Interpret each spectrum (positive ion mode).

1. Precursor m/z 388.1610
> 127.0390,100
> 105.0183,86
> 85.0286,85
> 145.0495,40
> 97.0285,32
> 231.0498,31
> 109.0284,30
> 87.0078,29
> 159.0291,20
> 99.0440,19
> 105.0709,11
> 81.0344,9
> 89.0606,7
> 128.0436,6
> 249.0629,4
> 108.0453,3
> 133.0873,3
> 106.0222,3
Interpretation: Ion C17H26NO9+, likely [M+NH4]+ of C17H22O9; structure open. Likely class: Organooxygen compounds. Confidence 0.99. Retention 160 s.
Chance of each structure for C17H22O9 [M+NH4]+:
O=C(O)CC(=O)OCC1OC(OCCc2ccccc2)C(O)C(O)C1O (in silico) 15%
not listed 85%

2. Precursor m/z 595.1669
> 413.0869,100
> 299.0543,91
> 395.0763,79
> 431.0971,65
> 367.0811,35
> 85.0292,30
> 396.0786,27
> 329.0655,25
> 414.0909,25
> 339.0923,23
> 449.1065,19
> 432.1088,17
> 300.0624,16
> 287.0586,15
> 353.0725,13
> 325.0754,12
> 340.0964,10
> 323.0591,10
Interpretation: Main product ions: 431.0971 C21H19O10+, 413.0869 C21H17O9+, 367.0811 C20H15O7+, 329.0655 C17H13O7+, 299.0543 C16H11O6+, 85.0292 C4H5O2+. Composition C27H31O15+; not identified further. Confidence 1.00. Retention 168 s.

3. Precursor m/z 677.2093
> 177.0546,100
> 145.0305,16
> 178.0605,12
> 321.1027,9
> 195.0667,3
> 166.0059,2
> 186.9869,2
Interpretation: Peaks explained: 321.1027 C9H21O12+, 177.0546 C10H9O3+. [M+H-H2O]+ of C32H38O17: helonioside A, COc1cc(C=CC(=O)OCC2OC(CO)(OC3OC(CO)C(O)C(O)C3O)C(OC(=O)C=Cc3ccc(O)c(OC)c3)C2O)ccc1O, or an isomer much like it. Likely class: Cinnamic acids and derivatives. Confidence 0.95. Retention 169 s.

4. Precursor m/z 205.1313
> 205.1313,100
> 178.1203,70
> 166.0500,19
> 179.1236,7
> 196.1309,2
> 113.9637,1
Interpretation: Composition C10H18N2NaO+; not identified further. Confidence 0.94. Retention 172 s.

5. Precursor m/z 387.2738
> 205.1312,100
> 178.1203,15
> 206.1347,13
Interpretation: Composition C20H36N4NaO2+; not identified further. Confidence 0.98. Retention 173 s.

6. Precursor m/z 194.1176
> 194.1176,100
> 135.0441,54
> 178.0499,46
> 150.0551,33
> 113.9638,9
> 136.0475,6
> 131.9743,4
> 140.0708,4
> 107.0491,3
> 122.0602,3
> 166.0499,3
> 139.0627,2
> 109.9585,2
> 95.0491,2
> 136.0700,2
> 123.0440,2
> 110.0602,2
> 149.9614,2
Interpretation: Fragment formulas: 150.0551 C8H8NO2+, 140.0708 C7H10NO2+, 135.0441 C8H7O2+, 107.0491 C7H7O+. Composition C11H16NO2+; not identified further. Confidence 0.98. Retention 174 s.

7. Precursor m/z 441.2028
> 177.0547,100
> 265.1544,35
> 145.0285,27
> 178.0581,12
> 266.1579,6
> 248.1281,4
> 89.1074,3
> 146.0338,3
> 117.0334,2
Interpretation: The precursor loses C10H8O3 (a feruloyl unit) to 265.1544. Marker ions: 177.0547 feruloyl acylium. Level 2: Diferuloyl putrescine | C24H28N2O6 | [M+H]+ | COc1cc(C=CC(=O)NCCCCNC(=O)C=Cc2ccc(O)c(OC)c2)ccc1O. Belongs to Benzenoids > Phenols. Retention 186 s.

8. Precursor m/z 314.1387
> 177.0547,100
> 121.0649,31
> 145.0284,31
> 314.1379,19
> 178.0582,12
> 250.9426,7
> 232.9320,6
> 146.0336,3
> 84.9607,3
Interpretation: feruloyltyramine, C18H19NO4, [M+H]+, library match (level 2). SMILES COc1cc(C=CC(=O)NCCc2ccc(O)cc2)ccc1O. Class: Benzenoids / Phenols. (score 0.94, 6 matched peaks). Retention 188 s.

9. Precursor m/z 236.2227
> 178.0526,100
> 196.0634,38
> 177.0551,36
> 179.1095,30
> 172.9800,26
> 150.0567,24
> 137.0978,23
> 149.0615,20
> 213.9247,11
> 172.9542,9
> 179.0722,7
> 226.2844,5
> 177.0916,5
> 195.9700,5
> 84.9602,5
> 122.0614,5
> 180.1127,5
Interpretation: Unknown. Retention 206 s.

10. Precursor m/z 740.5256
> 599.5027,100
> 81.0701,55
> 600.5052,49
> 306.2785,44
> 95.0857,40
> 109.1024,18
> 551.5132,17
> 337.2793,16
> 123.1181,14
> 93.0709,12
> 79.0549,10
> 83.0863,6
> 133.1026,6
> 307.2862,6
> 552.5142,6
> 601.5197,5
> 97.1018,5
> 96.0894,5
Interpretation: Fragments: 599.5027 C39H67O4+, 306.2785 C20H36NO+, 81.0701 C6H9+. Level 3: PE 36:4 | C41H74NO8P | [M+H]+. Retention 215 s.

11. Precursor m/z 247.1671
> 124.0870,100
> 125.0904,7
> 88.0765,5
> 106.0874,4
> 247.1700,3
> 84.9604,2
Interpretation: Composition C12H19N6+; not identified further. Confidence 0.97. Retention 221 s.

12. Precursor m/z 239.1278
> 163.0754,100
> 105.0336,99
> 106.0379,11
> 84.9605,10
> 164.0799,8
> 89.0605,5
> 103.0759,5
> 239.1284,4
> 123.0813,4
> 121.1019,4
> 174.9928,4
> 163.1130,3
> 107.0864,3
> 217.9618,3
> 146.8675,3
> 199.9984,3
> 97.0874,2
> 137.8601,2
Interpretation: Ion C13H19O4+, likely [M+H]+ of C13H18O4; structure open. Confidence 0.95. Retention 224 s.
Chance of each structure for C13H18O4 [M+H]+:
2-[2-(2-methoxyethoxy)ethoxy]-1-phenylethanone, COCCOCCOCC(=O)c1ccccc1 14%
1-(2-hydroxypropoxy)propan-2-yl benzoate, CC(O)COCC(C)OC(=O)c1ccccc1 9%
not listed 77%

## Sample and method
Organism: Zea mays with Bacillus subtilis
Acquired on: Q-Exactive
Preparation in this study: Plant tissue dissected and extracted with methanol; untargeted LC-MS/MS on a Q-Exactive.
Sample: material: corn plant tissue; extract: methanol; treatment: Bacillus subtilis inoculation
Title: Corn-Bacillus Interaction V
